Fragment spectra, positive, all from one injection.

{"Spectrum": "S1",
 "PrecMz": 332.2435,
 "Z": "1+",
 "peaks": [[81.0700, 35, "C6H9+"], [85.0649, 27, "C5H9O+"], [95.0855, 38, "C7H11+"], [111.0441, 100, "C6H7O2+"], [113.0597, 71, "C6H9O2+"], [115.0753, 39, "C6H11O2+"], [129.0546, 63, "C6H9O3+"], [135.1168, 59, "C10H15+"], [143.0703, 41, "C7H11O3+"], [153.1274, 92, "C10H17O+"], [161.0810, 41, "C7H13O4+"], [171.1379, 69, "C10H19O2+"], [283.1906, 60, "C16H27O4+ (loss of CH7NO)"], [332.2389, 59]]}
Composition C17H34NO5+; not identified further. Elutes at 614 s.

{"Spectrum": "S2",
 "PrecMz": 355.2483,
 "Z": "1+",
 "peaks": [[81.0701, 7, "C6H9+"], [85.1013, 4], [95.0856, 5, "C7H11+"], [109.0649, 5, "C7H9O+"], [113.0961, 4], [121.1012, 4, "C9H13+"], [155.1067, 3], [179.1067, 4], [181.1223, 7, "C11H17O2+"], [207.1380, 6, "C13H19O2+"], [263.2007, 27, "C17H27O2+ (loss of C3H8O3)"], [273.1849, 6, "C18H25O2+ (loss of C2H10O3)"], [291.1956, 100, "C18H27O3+ (loss of C2H8O2)"], [323.2218, 40, "C19H31O4+ (loss of CH4O)"]]}
C20H35O5+; most likely C20H34O5 as [M+H]+. No structure assigned. Elutes at 647 s.

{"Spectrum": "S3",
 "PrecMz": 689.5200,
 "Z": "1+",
 "peaks": [[81.0699, 19, "C6H9+"], [85.1013, 20, "C6H13+"], [95.0855, 20, "C7H11+"], [113.0962, 38, "C7H13O+"], [121.1011, 32, "C9H13+"], [139.1117, 28, "C9H15O+"], [149.0965, 15, "C10H13O+"], [165.1278, 21, "C11H17O+"], [217.1429, 19, "C11H21O4+"], [277.2164, 100, "C18H29O2+"], [291.1953, 27, "C18H27O3+"], [295.2268, 45, "C18H31O3+"], [309.2422, 94, "C19H33O3+"], [327.2523, 17, "C19H35O4+"]]}
Composition C38H73O10+; not identified further. Class: Fatty Acyls. Elutes at 677 s.

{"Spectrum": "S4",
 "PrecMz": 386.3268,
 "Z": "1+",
 "peaks": [[85.1013, 43, "C6H13+"], [89.0598, 11], [95.0856, 4, "C7H11+"], [111.1167, 4], [125.0598, 100, "C7H9O2+"], [127.1482, 5, "C9H19+"], [139.0754, 7, "C8H11O2+"], [145.1224, 7, "C8H17O2+"], [153.0910, 5, "C9H13O2+"], [167.1068, 13, "C10H15O2+"], [189.1639, 4, "C14H21+"], [251.2007, 88], [313.2375, 24, "C18H33O4+ (loss of C4H11N)"], [369.3001, 41, "C22H41O4+ (loss of NH3)"]]}
Composition C22H44NO4+; not identified further. Elutes at 662 s.

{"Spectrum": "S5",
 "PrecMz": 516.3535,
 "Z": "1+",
 "peaks": [[81.0701, 25, "C6H9+"], [93.0701, 22, "C7H9+"], [95.0856, 32, "C7H11+"], [97.0649, 21, "C6H9O+"], [107.0857, 33, "C8H11+"], [109.1012, 29, "C8H13+"], [117.0547, 100, "C5H9O3+"], [121.0649, 24, "C8H9O+"], [121.1012, 23, "C9H13+"], [133.1012, 21, "C10H13+"], [149.0964, 24, "C10H13O+"], [165.0910, 22, "C10H13O2+"], [237.1125, 35, "C13H17O4+"], [277.2165, 35, "C18H29O2+"]]}
C27H50NO8+; most likely C27H46O8 as [M+NH4]+. No structure assigned. Elutes at 646 s.

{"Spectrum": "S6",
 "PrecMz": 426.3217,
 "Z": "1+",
 "peaks": [[81.0701, 2], [95.0856, 5, "C7H11+"], [107.0856, 3], [109.1012, 10, "C8H13+"], [119.0856, 2], [137.0961, 4], [154.1227, 63, "C9H16NO+"], [163.1481, 3], [172.9556, 2], [186.1489, 100, "C10H20NO2+"], [259.1905, 3], [362.2691, 7, "C22H36NO3+ (loss of C2H8O2)"], [394.2953, 14, "C23H40NO4+ (loss of CH4O)"], [408.3631, 4]]}
C24H44NO5+; most likely C24H43NO5 as [M+H]+. No structure assigned. Elutes at 638 s.

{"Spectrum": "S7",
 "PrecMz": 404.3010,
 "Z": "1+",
 "peaks": [[81.0701, 15, "C6H9+"], [83.0857, 24, "C6H11+"], [97.0649, 17, "C6H9O+"], [99.0805, 13, "C6H11O+"], [111.0805, 78, "C7H11O+"], [111.1169, 49, "C8H15+"], [125.0598, 42, "C7H9O2+"], [129.0910, 29, "C7H13O2+"], [139.0753, 14, "C8H11O2+"], [139.1117, 14, "C9H15O+"], [143.0703, 100, "C7H11O3+"], [157.0860, 38, "C8H13O3+"], [175.0966, 61, "C8H15O4+"], [189.1121, 73, "C9H17O4+"]]}
C21H42NO6+; most likely C21H38O6 as [M+NH4]+. No structure assigned. Elutes at 655 s.

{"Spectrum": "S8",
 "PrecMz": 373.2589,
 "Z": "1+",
 "peaks": [[83.0493, 16, "C5H7O+"], [97.0648, 10, "C6H9O+"], [101.0597, 23, "C5H9O2+"], [111.0440, 100, "C6H7O2+"], [115.0753, 48, "C6H11O2+"], [125.0597, 9, "C7H9O2+"], [129.0546, 40, "C6H9O3+"], [143.0703, 38, "C7H11O3+"], [147.0651, 9, "C6H11O4+"], [161.0809, 32, "C7H13O4+"], [163.1481, 15, "C12H19+"], [181.1586, 13, "C12H21O+"], [213.1848, 6, "C13H25O2+"], [356.2879, 5]]}
C20H37O6+; most likely C20H36O6 as [M+H]+. No structure assigned. Class: Fatty Acyls. Elutes at 648 s.

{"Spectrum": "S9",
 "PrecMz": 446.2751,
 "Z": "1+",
 "peaks": [[83.0492, 5, "C5H7O+"], [101.0597, 13, "C5H9O2+"], [111.0440, 36, "C6H7O2+"], [129.0545, 29, "C6H9O3+"], [147.0650, 12, "C6H11O4+"], [151.1116, 2], [179.1066, 6, "C11H15O2+"], [197.1170, 8, "C11H17O3+"], [215.1277, 74, "C11H19O4+"], [283.1902, 5, "C16H27O4+"], [301.2008, 6, "C16H29O5+"], [343.1755, 2], [429.2480, 100, "C22H37O8+ (loss of NH3)"]]}
Composition C22H40NO8+; not identified further. Elutes at 617 s.

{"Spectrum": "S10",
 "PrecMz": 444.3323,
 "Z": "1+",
 "peaks": [[89.0598, 76], [93.0700, 24, "C7H9+"], [95.0857, 23, "C7H11+"], [107.0857, 16, "C8H11+"], [121.0648, 68, "C8H9O+"], [123.0805, 15, "C8H11O+"], [133.0860, 50], [165.0911, 45, "C10H13O2+"], [209.1170, 17, "C12H17O3+"], [233.1902, 17, "C16H25O+"], [277.2161, 18], [315.1803, 100, "C16H27O6+"], [384.2230, 19], [427.3062, 24, "C24H43O6+ (loss of NH3)"]]}
Composition C24H46NO6+; not identified further. Elutes at 628 s.

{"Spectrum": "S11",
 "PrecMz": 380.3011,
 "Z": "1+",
 "peaks": [[85.1013, 10, "C6H13+"], [87.0441, 5, "C4H7O2+"], [89.0597, 16, "C4H9O2+"], [103.0753, 2], [117.0546, 100, "C5H9O3+"], [133.0858, 3], [147.1016, 2], [161.0809, 3], [163.0965, 6, "C7H15O4+"], [195.1226, 3], [223.1177, 18, "C9H19O6+"], [229.2163, 4], [363.2737, 2]]}
C19H42NO6+; most likely C19H38O6 as [M+NH4]+. No structure assigned. Elutes at 648 s.
Ranked candidates for C19H38O6 [M+NH4]+: methyl 2-[2-[2-(2-decoxyethoxy)ethoxy]ethoxy]acetate, CCCCCCCCCCOCCOCCOCCOCC(=O)OC: 46%; not listed: 54%

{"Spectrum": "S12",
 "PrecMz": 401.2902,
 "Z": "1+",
 "peaks": [[99.0442, 14, "C5H7O2+"], [111.0441, 67, "C6H7O2+"], [115.0756, 32, "C6H11O2+"], [115.1118, 27, "C7H15O+"], [129.0546, 35, "C6H9O3+"], [139.0754, 100, "C8H11O2+"], [140.0789, 47], [143.0703, 33, "C7H11O3+"], [161.0812, 30, "C7H13O4+"], [251.2005, 30, "C16H27O2+"], [252.2041, 72], [269.2113, 18, "C16H29O3+"], [270.2149, 38], [384.3191, 84]]}
Composition C22H41O6+; not identified further. Another ion of the same compound would help confirm this. Elutes at 667 s.

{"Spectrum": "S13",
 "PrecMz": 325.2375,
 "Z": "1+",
 "peaks": [[81.0701, 19, "C6H9+"], [95.0856, 14, "C7H11+"], [99.0805, 16, "C6H11O+"], [109.1012, 18, "C8H13+"], [133.1012, 17, "C10H13+"], [141.1274, 100, "C9H17O+"], [151.1118, 22, "C10H15O+"], [161.0961, 29, "C11H13O+"], [169.1224, 37, "C10H17O2+"], [179.1068, 20, "C11H15O2+"], [223.0755, 12], [251.0703, 14], [275.2006, 33, "C18H27O2+ (loss of CH6O2)"], [293.2110, 33, "C18H29O3+ (loss of CH4O)"]]}
Composition C19H33O4+; not identified further. Elutes at 615 s.

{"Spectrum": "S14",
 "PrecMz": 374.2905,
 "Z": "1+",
 "peaks": [[81.0701, 21, "C6H9+"], [95.0856, 23, "C7H11+"], [121.1012, 23, "C9H13+"], [141.1273, 34, "C9H17O+"], [149.0962, 25, "C10H13O+"], [167.1067, 84, "C10H15O2+"], [195.1016, 55, "C11H15O3+"], [213.1122, 51], [237.2213, 24, "C16H29O+"], [265.2162, 44, "C17H29O2+"], [293.2111, 100, "C18H29O3+ (loss of C2H11NO2)"], [311.2217, 93, "C18H31O4+ (loss of C2H9NO)"], [325.2374, 59, "C19H33O4+ (loss of CH7NO)"], [374.2850, 21]]}
C20H40NO5+; most likely C20H36O5 as [M+NH4]+. No structure assigned. Elutes at 654 s.

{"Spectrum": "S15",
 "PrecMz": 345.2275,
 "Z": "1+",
 "peaks": [[83.0492, 15, "C5H7O+"], [97.0648, 11, "C6H9O+"], [101.0597, 22, "C5H9O2+"], [107.0855, 5, "C8H11+"], [111.0440, 100, "C6H7O2+"], [115.0753, 42, "C6H11O2+"], [129.0545, 31, "C6H9O3+"], [135.1167, 19, "C10H15+"], [143.0702, 37, "C7H11O3+"], [147.0651, 6, "C6H11O4+"], [153.1273, 29, "C10H17O+"], [161.0808, 20, "C7H13O4+"], [185.1535, 10, "C11H21O2+"], [281.1747, 6, "C16H25O4+ (loss of C2H8O2)"]]}
C18H33O6+; most likely C18H32O6 as [M+H]+. No structure assigned. Class: Fatty Acyls. Elutes at 626 s.

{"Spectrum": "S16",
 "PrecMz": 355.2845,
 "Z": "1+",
 "peaks": [[81.0701, 16, "C6H9+"], [83.0857, 11, "C6H11+"], [95.0856, 14, "C7H11+"], [97.1013, 7, "C7H13+"], [107.0854, 8, "C8H11+"], [109.1012, 11, "C8H13+"], [111.0440, 8], [119.0856, 6, "C9H11+"], [121.1014, 8, "C9H13+"], [123.1170, 6, "C9H15+"], [133.1015, 7, "C10H13+"], [245.2266, 9, "C18H29+"], [324.3265, 8], [355.2813, 100, "precursor"]]}
Tentative: MG 18:2 (C21H38O4, [M+H]+). Compound class: monoacylglycerol. Elutes at 658 s.

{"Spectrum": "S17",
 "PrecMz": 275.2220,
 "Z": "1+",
 "peaks": [[85.1013, 24, "C6H13+"], [89.0597, 16], [95.0856, 13, "C7H11+"], [103.0391, 53, "C4H7O3+"], [105.0697, 12, "C8H9+"], [109.1012, 16, "C8H13+"], [117.0547, 100, "C5H9O3+"], [121.1013, 14, "C9H13+"], [133.1012, 12, "C10H13+"], [135.0650, 23, "C5H11O4+"], [137.0598, 14], [147.1170, 18, "C11H15+"], [173.1335, 13, "C13H17+"], [275.2257, 16]]}
C15H31O4+; most likely C15H30O4 as [M+H]+. No structure assigned. Elutes at 654 s.

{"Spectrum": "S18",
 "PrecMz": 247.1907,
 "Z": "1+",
 "peaks": [[75.0443, 5, "C3H7O2+"], [85.1013, 3], [89.0598, 7, "C4H9O2+"], [103.0390, 63, "C4H7O3+"], [107.0703, 5, "C4H11O3+"], [117.0546, 100, "C5H9O3+"], [135.0651, 33, "C5H11O4+"]]}
C13H27O4+; most likely C13H26O4 as [M+H]+. No structure assigned. Elutes at 623 s.

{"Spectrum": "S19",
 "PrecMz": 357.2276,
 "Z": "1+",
 "peaks": [[93.0699, 29, "C7H9+"], [95.0855, 78, "C7H11+"], [97.1012, 37, "C7H13+"], [99.0804, 55, "C6H11O+"], [109.1012, 100, "C8H13+"], [121.1011, 23, "C9H13+"], [125.0960, 58, "C8H13O+"], [135.1167, 26, "C10H15+"], [137.0960, 50, "C9H13O+"], [155.1066, 63, "C9H15O2+"], [163.1117, 40, "C11H15O+"], [189.1120, 83, "C9H17O4+"], [227.1276, 51, "C12H19O4+"], [325.2010, 22, "C18H29O5+ (loss of CH4O)"]]}
C19H33O6+; most likely C19H32O6 as [M+H]+. No structure assigned. Elutes at 624 s.

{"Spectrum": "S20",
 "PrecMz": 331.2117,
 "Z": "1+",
 "peaks": [[81.0700, 13, "C6H9+"], [83.0493, 19, "C5H7O+"], [93.0699, 10, "C7H9+"], [95.0855, 10, "C7H11+"], [97.0648, 13, "C6H9O+"], [101.0597, 22, "C5H9O2+"], [111.0441, 100, "C6H7O2+"], [115.0754, 54, "C6H11O2+"], [121.1012, 18, "C9H13+"], [129.0546, 43, "C6H9O3+"], [139.1117, 49, "C9H15O+"], [143.0703, 37, "C7H11O3+"], [161.0809, 33, "C7H13O4+"], [171.1379, 17, "C10H19O2+"]]}
C17H31O6+; most likely C17H30O6 as [M+H]+. No structure assigned. Class: Fatty Acyls. Elutes at 614 s.

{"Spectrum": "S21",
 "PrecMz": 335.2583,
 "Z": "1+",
 "peaks": [[81.0701, 4, "C6H9+"], [95.0856, 6, "C7H11+"], [107.0855, 12, "C8H11+"], [109.1012, 4, "C8H13+"], [119.0856, 5, "C9H11+"], [121.1011, 4, "C9H13+"], [135.0804, 5, "C9H11O+"], [149.0962, 4, "C10H13O+"], [161.1325, 4], [179.1431, 4, "C12H19O+"], [191.1429, 7, "C13H19O+"], [275.2370, 18, "C19H31O+ (loss of C2H4O2)"], [285.2213, 6, "C20H29O+ (loss of CH6O2)"], [303.2319, 100, "C20H31O2+ (loss of CH4O)"]]}
C21H35O3+; most likely C21H34O3 as [M+H]+. No structure assigned. Elutes at 661 s.

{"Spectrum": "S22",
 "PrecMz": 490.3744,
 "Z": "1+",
 "peaks": [[81.0701, 41, "C6H9+"], [83.0857, 30, "C6H11+"], [95.0856, 46, "C7H11+"], [97.1012, 29, "C7H13+"], [107.0856, 29, "C8H11+"], [109.1013, 42, "C8H13+"], [111.0441, 59, "C6H7O2+"], [111.1168, 30, "C8H15+"], [115.0754, 37, "C6H11O2+"], [143.0703, 60, "C7H11O3+"], [161.0809, 71, "C7H13O4+"], [245.2265, 36, "C18H29+"], [263.2367, 38, "C18H31O+"], [455.3372, 100, "C26H47O6+ (loss of H2O + NH3)"]]}
C26H52NO7+; most likely C26H48O7 as [M+NH4]+. No structure assigned. Elutes at 664 s.

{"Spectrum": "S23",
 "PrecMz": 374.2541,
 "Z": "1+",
 "peaks": [[95.0855, 58, "C7H11+"], [97.1012, 30, "C7H13+"], [99.0804, 58, "C6H11O+"], [109.1012, 81, "C8H13+"], [125.0960, 52, "C8H13O+"], [135.1167, 20, "C10H15+"], [137.0960, 46, "C9H13O+"], [155.1066, 68, "C9H15O2+"], [163.1117, 30, "C11H15O+"], [171.1015, 27, "C9H15O3+"], [189.1120, 100, "C9H17O4+"], [227.1277, 57, "C12H19O4+"], [325.2009, 47, "C18H29O5+ (loss of CH7NO)"], [343.2115, 67, "C18H31O6+ (loss of CH5N)"]]}
C19H36NO6+; most likely C19H32O6 as [M+NH4]+. No structure assigned. Elutes at 624 s.

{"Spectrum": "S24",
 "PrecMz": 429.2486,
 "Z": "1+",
 "peaks": [[83.0492, 11, "C5H7O+"], [101.0597, 24, "C5H9O2+"], [107.0855, 10, "C8H11+"], [111.0441, 52, "C6H7O2+"], [129.0546, 44, "C6H9O3+"], [147.0652, 25, "C6H11O4+"], [149.0960, 9, "C10H13O+"], [150.0995, 8], [168.1100, 9], [179.1067, 9, "C11H15O2+"], [197.1169, 11, "C11H17O3+"], [215.1278, 100, "C11H19O4+"], [301.2002, 8, "C16H29O5+"], [429.2469, 85, "precursor"]]}
Composition C22H37O8+; not identified further. Elutes at 618 s.

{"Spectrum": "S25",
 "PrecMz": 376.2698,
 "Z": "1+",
 "peaks": [[83.0857, 11, "C6H11+"], [97.0649, 15, "C6H9O+"], [111.0805, 61, "C7H11O+"], [125.0597, 53, "C7H9O2+"], [129.0910, 13, "C7H13O2+"], [135.1168, 14, "C10H15+"], [143.0703, 100, "C7H11O3+"], [153.1274, 20, "C10H17O+"], [157.0860, 29, "C8H13O3+"], [161.0809, 14, "C7H13O4+"], [175.0966, 55, "C8H15O4+"], [185.1536, 10, "C11H21O2+"], [189.1121, 23, "C9H17O4+"], [203.1277, 10, "C10H19O4+"]]}
Composition C19H38NO6+; not identified further. Class: Fatty Acyls. Elutes at 636 s.

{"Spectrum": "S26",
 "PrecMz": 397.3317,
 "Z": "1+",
 "peaks": [[85.1013, 29, "C6H13+"], [95.0856, 16, "C7H11+"], [99.0441, 12, "C5H7O2+"], [109.1013, 25, "C8H13+"], [115.1118, 23, "C7H15O+"], [123.0804, 13, "C8H11O+"], [123.1167, 12, "C9H15+"], [137.0962, 19, "C9H13O+"], [139.0754, 55, "C8H11O2+"], [181.1227, 22, "C11H17O2+"], [207.1750, 21, "C14H23O+"], [225.1850, 13, "C14H25O2+"], [265.2165, 100, "C17H29O2+"], [283.2269, 40, "C17H31O3+"]]}
Tentative composition C24H45O4+. Elutes at 678 s.

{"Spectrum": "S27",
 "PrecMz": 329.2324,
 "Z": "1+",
 "peaks": [[81.0701, 7, "C6H9+"], [93.0699, 10, "C7H9+"], [95.0856, 7, "C7H11+"], [111.0441, 13, "C6H7O2+"], [111.0804, 10, "C7H11O+"], [115.0754, 8, "C6H11O2+"], [121.0648, 7, "C8H9O+"], [125.0961, 6, "C8H13O+"], [139.0753, 85, "C8H11O2+"], [143.0703, 7, "C7H11O3+"], [161.0810, 7, "C7H13O4+"], [167.0703, 100, "C9H11O3+"], [185.0809, 7, "C9H13O4+"], [199.0963, 11, "C10H15O4+"]]}
Composition C18H33O5+; not identified further. Elutes at 636 s.

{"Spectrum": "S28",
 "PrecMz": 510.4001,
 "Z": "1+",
 "peaks": [[81.0702, 5, "C6H9+"], [85.1013, 15, "C6H13+"], [87.0442, 21, "C4H7O2+"], [89.0598, 23, "C4H9O2+"], [95.0857, 7, "C7H11+"], [107.0856, 6, "C8H11+"], [111.1169, 7, "C8H15+"], [117.0547, 100, "C5H9O3+"], [133.0860, 12, "C6H13O3+"], [133.1014, 5, "C10H13+"], [161.0811, 9, "C7H13O4+"], [177.1127, 5, "C8H17O4+"], [311.1713, 9], [510.4050, 9, "precursor"]]}
C26H56NO8+; most likely C26H52O8 as [M+NH4]+. No structure assigned. Class: Carboxylic acids and derivatives. Elutes at 670 s.
Ranked candidates for C26H52O8 [M+NH4]+: CCCCCCCCCCCCCOCCOCCOCCOCCOCCOCC(=O)OC: 52%; not listed: 48%

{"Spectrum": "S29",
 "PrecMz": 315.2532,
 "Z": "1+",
 "peaks": [[81.0701, 4], [83.0857, 10, "C6H11+"], [93.0697, 4, "C7H9+"], [97.1013, 34, "C7H13+"], [107.0855, 17, "C8H11+"], [125.0961, 58, "C8H13O+"], [135.0804, 14, "C9H11O+"], [153.0908, 15, "C9H13O2+"], [157.1225, 6, "C9H17O2+"], [171.1018, 4], [185.1170, 4], [189.1119, 8, "C9H17O4+"], [203.1277, 100, "C10H19O4+"], [301.2365, 4, "C17H33O4+ (loss of CH2)"]]}
C18H35O4+; most likely C18H34O4 as [M+H]+. No structure assigned. Class: Fatty Acyls. Elutes at 670 s.

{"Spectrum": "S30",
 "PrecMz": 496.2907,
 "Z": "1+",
 "peaks": [[83.0493, 13, "C5H7O+"], [109.1012, 16, "C8H13+"], [135.1167, 12, "C10H15+"], [137.0961, 28, "C9H13O+"], [145.1012, 24, "C11H13+"], [147.1168, 13, "C11H15+"], [163.1117, 39, "C11H15O+"], [165.1273, 12, "C11H17O+"], [181.1222, 64, "C11H17O2+"], [257.1535, 14, "C17H21O2+"], [271.2056, 26, "C19H27O+"], [281.1898, 20], [299.2006, 100, "C20H27O2+"], [317.2107, 24, "C20H29O3+"]]}
C26H42NO8+; most likely C26H38O8 as [M+NH4]+. No structure assigned. Class: Prenol lipids. Elutes at 632 s.

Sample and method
Source given for the study: environmental samples
Mass spectrometer: Q Exactive
Preparation in this study: DOM extracted from seawater by solid-phase extraction (PPL cartridges); analysed by LC-MS on a Q Exactive.
Study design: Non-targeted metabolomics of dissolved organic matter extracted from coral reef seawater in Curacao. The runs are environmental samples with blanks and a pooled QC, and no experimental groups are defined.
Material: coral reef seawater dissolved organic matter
Setting: coral reef
Method: Q Exactive LC-MS
Extract: solid-phase extraction (PPL)
Project: DOM - Curacao Coral Reef
